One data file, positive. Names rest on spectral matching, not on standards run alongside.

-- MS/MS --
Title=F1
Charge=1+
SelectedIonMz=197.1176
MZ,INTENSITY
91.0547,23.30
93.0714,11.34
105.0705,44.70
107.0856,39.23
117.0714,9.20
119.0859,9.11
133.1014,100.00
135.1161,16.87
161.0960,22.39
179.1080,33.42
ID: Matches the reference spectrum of Loliolide. Formula C11H16O3, ion [M+H]+, structure CC1(C)CC(O)CC2(C)OC(=O)C=C12. Class: Benzofurans. Eluted at 3.7 min.
Annotated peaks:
- 161.0960: C11H13O+
- 135.1161: C10H15+
- 133.1014: C10H13+
- 119.0859: C9H11+
- 107.0856: C8H11+
- 105.0705: C8H9+
- 91.0547: C7H7+

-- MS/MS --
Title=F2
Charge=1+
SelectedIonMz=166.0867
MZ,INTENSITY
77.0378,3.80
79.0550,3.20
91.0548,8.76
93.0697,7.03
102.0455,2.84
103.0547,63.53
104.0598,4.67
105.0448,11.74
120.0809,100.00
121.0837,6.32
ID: [M+H]+, C9H11NO2, NC(Cc1ccccc1)C(=O)O, Phenylalanine [level 2]. (Organic acids and derivatives > Carboxylic acids and derivatives). Eluted at 0.5 min.
Annotated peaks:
- 120.0809: C8H10N+ phenylalanine immonium
- 103.0547: C8H7+
- 93.0697: C7H9+ from *Cc1ccccc1
- 91.0548: C7H7+ benzyl/tropylium
- 79.0550: C6H7+ from *c1ccccc1

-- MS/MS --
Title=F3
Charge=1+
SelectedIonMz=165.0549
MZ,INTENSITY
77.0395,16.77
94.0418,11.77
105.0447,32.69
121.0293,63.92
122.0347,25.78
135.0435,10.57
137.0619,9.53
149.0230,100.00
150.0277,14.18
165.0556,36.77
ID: Composition C9H9O3+; not identified further. May be an in-source fragment. Eluted at 3.8 min.
Annotated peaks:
- 165.0556: C9H9O3+ (precursor)
- 149.0230: C8H5O3+
- 135.0435: C8H7O2+
- 121.0293: C7H5O2+
- 94.0418: C6H6O+•
- 77.0395: C6H5+

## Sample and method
Source given for the study: food metagenome
Acquired on: maXis
Method: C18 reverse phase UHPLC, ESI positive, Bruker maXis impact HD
Material: Other_vegetables_spices_mix_NFS
Setting: solid material, frozen
Extract: ethanol-water (19:1)
Food category: food_source_plant
Project: GFOP - Food - Beverage - Data set 1
Keywords: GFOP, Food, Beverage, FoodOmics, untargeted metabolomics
